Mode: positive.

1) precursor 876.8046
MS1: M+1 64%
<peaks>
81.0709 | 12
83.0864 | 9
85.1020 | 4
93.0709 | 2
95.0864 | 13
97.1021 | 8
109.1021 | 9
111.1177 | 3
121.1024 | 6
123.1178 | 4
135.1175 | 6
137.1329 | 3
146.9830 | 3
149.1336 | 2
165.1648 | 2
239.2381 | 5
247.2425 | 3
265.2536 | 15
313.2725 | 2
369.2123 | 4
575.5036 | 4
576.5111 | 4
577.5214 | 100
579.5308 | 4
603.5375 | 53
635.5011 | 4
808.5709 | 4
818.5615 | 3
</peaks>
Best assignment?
Lipid: TG 52:2 (C55H102O6, [M+NH4]+). Sum composition; the individual chains are not resolved. Retention time: 9.6 min. Energy setting: 25.

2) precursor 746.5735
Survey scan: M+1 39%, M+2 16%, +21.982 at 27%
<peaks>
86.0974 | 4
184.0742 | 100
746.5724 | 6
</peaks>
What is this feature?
Ion C41H81NO8P+, likely [M+H]+ of C41H80NO8P; structure open. Class: Glycerophospholipids. (p = 0.92). Retention time: 9.7 min. Energy setting: 25.

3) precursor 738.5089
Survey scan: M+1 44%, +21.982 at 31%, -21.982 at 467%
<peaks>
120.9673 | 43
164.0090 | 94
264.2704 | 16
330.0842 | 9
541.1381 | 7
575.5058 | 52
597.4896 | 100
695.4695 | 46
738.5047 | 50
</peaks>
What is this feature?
Ion C39H74NNaO8P+, likely [M+Na]+ of C39H74NO8P; structure open. Class: Glycerophospholipids. (p = 0.94). Retention time: 9.7 min. Energy setting: 25.

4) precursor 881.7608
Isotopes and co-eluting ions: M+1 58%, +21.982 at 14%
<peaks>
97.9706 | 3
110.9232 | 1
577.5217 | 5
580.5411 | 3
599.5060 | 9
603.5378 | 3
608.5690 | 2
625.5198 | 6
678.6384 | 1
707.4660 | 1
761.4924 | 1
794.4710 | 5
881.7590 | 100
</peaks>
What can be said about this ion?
Tentative composition C55H102NaO6+. Retention time: 9.7 min. Energy setting: 25.

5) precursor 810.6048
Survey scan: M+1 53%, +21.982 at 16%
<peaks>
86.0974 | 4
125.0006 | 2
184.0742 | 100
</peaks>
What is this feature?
Ion C46H85NO8P+, likely [M+H]+ of C46H84NO8P; structure open. Class: Glycerophospholipids. (p = 1.00). Retention time: 9.7 min. Energy setting: 25.

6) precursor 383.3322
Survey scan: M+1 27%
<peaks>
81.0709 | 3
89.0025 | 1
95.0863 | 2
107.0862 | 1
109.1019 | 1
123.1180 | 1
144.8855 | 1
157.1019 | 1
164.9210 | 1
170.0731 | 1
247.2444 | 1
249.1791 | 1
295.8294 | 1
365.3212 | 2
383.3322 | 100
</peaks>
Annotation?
The ion is C27H43O+. Class: Steroids and steroid derivatives. (p = 1.00). Retention time: 9.7 min. Energy setting: 25.
Chance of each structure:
- 3,5-cholestadien-7-one, CC(C)CCCC(C)C1CCC2C3C(=O)C=C4C=CCCC4(C)C3CCC12C as [M+H]+ 0.48
- CC(C)CCCC(C)C1CCC2C3=CC=C4CC(=O)CCC4(C)C3CCC21C as [M+H]+ 0.14
- 7-Oxocholesterol, CC(C)CCCC(C)C1CCC2C3C(=O)C=C4CC(O)CCC4(C)C3CCC12C as [M+H-H2O]+ 0.07
- CC(C)CCCC(C)C1CCC2C3C(C=O)=C4C=CCCC4(C)C3CCC12C as [M+H]+ 0.04
- none of these 0.27

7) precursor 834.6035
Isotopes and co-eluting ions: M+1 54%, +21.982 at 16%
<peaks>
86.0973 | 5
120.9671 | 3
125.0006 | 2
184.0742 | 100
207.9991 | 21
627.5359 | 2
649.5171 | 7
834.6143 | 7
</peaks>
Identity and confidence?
Main product ions: 184.0742 C5H15NO4P+, 86.0973 C5H12N+. PC 40:6, C48H84NO8P, [M+H]+; phosphatidylcholine by its class-specific fragments. Retention time: 9.7 min. Energy setting: 25.

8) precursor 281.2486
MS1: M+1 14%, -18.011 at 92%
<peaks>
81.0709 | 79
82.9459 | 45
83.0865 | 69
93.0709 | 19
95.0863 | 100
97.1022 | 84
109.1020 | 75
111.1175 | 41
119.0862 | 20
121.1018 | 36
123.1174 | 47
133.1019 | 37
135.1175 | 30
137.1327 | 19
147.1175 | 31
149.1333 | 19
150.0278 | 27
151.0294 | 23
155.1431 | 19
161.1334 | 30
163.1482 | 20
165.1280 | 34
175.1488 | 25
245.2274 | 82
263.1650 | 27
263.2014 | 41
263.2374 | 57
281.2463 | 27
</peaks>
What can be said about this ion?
Peaks explained: 97.1022 C7H13+, 95.0863 C7H11+, 81.0709 C6H9+. The ion is C18H33O2+. Class: Fatty Acyls. (p = 1.00). Retention time: 9.7 min. Energy setting: 25.

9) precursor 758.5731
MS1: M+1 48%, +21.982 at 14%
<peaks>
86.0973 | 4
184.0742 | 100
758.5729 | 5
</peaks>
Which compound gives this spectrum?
Lipid PC 34:2 (C42H80NO8P, [M+H]+); chains and positions are not fixed. (p = 0.99). Retention time: 9.7 min. Energy setting: 25.

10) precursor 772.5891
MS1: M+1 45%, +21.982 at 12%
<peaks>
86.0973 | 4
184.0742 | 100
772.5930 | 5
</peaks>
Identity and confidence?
The ion is C43H83NO8P+. Class: Glycerophospholipids. (p = 1.00). Retention time: 9.8 min. Energy setting: 25.

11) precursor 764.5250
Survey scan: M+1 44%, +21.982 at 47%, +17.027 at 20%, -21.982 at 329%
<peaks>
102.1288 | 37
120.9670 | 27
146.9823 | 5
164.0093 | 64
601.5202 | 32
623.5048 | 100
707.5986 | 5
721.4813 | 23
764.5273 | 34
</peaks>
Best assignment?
Assigned ions: 721.4813 C39H71NaO8P+, 601.5202 C37H70NaO4+, 164.0093 C2H8NNaO4P+, 102.1288 C6H16N+. Ion C41H76NNaO8P+, likely [M+Na]+ of C41H76NO8P; structure open. Class: Glycerophospholipids. (p = 0.97). Retention time: 9.8 min. Energy setting: 25.

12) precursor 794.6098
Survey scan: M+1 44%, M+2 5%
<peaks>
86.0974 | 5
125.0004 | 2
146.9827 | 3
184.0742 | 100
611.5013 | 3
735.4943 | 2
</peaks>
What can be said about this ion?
Ion C46H85NO7P+, likely [M+H]+ of C46H84NO7P; structure open. Class: Glycerophospholipids. (p = 0.96). Retention time: 9.8 min. Energy setting: 25.

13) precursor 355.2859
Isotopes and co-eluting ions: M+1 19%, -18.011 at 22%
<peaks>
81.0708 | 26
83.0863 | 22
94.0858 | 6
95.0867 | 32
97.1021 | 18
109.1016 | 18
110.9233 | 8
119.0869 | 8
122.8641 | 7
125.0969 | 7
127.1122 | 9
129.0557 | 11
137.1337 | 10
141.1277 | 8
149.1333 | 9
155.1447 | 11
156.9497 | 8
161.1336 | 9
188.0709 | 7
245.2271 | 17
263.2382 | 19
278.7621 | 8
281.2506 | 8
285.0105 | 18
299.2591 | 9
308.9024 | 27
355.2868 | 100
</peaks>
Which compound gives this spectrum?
The ion is C21H39O4+. (p = 0.99). Retention time: 9.8 min. Energy setting: 25.

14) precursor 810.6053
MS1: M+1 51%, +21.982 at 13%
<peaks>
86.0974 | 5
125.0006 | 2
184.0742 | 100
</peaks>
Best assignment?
Level 3: PC 38:4 | C46H84NO8P | [M+H]+. Retention time: 9.8 min. Energy setting: 25.

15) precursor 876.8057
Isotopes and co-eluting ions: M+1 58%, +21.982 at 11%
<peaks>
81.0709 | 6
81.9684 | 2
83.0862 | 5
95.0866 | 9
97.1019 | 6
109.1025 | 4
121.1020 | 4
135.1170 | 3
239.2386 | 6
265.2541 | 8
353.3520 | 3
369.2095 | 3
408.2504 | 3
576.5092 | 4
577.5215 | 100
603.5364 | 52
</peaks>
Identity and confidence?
Peaks explained: 265.2541 C18H33O+, 97.1019 C7H13+, 95.0866 C7H11+, 81.0709 C6H9+. Level 3: TG 52:2 | C55H102O6 | [M+NH4]+. Retention time: 9.8 min. Energy setting: 25.

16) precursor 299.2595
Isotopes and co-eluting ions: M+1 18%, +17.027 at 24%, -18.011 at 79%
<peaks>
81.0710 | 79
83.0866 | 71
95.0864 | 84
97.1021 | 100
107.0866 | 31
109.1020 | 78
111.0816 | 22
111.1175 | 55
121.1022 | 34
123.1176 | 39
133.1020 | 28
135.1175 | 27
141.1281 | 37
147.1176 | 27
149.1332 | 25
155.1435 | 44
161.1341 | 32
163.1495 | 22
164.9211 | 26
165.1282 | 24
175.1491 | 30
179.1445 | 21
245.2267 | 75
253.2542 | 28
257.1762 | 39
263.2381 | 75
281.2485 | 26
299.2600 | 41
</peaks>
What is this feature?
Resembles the [M+H]+ spectrum of FA 18:2 (m/z 281.2475); the precursor differs by +H2O. That gives C18H35O3+. The scaffold is a hypothesis. Retention time: 9.8 min. Energy setting: 25.

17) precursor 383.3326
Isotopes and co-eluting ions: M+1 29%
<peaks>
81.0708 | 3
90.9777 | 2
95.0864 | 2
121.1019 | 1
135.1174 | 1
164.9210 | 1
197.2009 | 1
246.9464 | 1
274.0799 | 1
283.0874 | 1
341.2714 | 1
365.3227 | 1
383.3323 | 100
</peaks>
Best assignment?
The ion is C27H43O+. (p = 0.93). Retention time: 9.8 min. Energy setting: 25.
Chance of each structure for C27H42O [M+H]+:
- 3,5-cholestadien-7-one, CC(C)CCCC(C)C1CCC2C3C(=O)C=C4C=CCCC4(C)C3CCC12C 0.28
- CC(C)CCCC(C)C1CCC2C3CC=C4C=C(O)C=CC4(C)C3CCC12C 0.06
- CC(C)CCCC(C)C1CCC2C3C(C=O)=C4C=CCCC4(C)C3CCC12C 0.04
- none of these 0.62

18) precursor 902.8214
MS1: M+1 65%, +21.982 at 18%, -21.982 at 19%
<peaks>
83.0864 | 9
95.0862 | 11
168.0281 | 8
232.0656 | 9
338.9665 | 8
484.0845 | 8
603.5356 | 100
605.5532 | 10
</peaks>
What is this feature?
[M+NH4]+ of TG 54:3, C57H104O6 (rule-based lipid annotation). Retention time: 9.8 min. Energy setting: 25.

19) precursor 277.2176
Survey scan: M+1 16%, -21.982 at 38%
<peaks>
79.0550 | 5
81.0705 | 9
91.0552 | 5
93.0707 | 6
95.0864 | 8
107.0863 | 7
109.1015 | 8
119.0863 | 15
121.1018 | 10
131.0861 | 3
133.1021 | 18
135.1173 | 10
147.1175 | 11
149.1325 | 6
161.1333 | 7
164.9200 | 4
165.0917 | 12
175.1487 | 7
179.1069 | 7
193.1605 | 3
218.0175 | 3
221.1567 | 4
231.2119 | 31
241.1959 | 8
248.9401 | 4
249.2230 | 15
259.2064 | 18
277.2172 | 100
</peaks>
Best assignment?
Main product ions: 231.2119 C17H27+, 133.1021 C10H13+. The ion is C18H29O2+. (p = 1.00). Retention time: 9.8 min. Energy setting: 25.

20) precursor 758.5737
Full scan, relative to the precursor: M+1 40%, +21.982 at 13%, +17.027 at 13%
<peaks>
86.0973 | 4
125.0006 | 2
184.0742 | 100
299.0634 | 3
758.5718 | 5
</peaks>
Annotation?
Fragment formulas: 184.0742 C5H15NO4P+, 86.0973 C5H12N+. PC 34:2, C42H80NO8P, [M+H]+; phosphatidylcholine by its class-specific fragments. Sum composition; the individual chains are not resolved. Retention time: 9.8 min. Energy setting: 25.

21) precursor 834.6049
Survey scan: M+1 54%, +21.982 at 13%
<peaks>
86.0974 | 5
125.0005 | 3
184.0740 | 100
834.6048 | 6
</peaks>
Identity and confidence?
Assigned ions: 184.0740 C5H15NO4P+, 86.0974 C5H12N+. Ion C48H85NO8P+, likely [M+H]+ of C48H84NO8P; structure open. Class: Glycerophospholipids. (p = 1.00). Retention time: 9.8 min. Energy setting: 25.

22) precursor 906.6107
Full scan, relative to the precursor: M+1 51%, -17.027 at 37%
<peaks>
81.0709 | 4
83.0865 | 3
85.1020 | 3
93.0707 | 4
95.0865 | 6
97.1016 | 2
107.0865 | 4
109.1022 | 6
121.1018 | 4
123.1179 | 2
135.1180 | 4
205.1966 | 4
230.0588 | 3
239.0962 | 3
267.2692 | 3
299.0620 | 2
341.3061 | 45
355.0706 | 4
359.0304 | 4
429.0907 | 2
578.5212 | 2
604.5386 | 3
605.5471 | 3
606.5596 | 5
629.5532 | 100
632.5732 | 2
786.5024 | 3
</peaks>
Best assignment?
PI 38:3, C47H85O13P, [M+NH4]+; phosphatidylinositol by its class-specific fragments. Retention time: 9.9 min. Energy setting: 25.

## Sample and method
Sample origin: Mus musculus
Acquired on: Thermo Q Exactive Plus Orbitrap
Material: liver
Method: positive mode, reversed phase C18
Genotype: wild type
Treatment: high-fat diet
Time: 16 weeks
Sample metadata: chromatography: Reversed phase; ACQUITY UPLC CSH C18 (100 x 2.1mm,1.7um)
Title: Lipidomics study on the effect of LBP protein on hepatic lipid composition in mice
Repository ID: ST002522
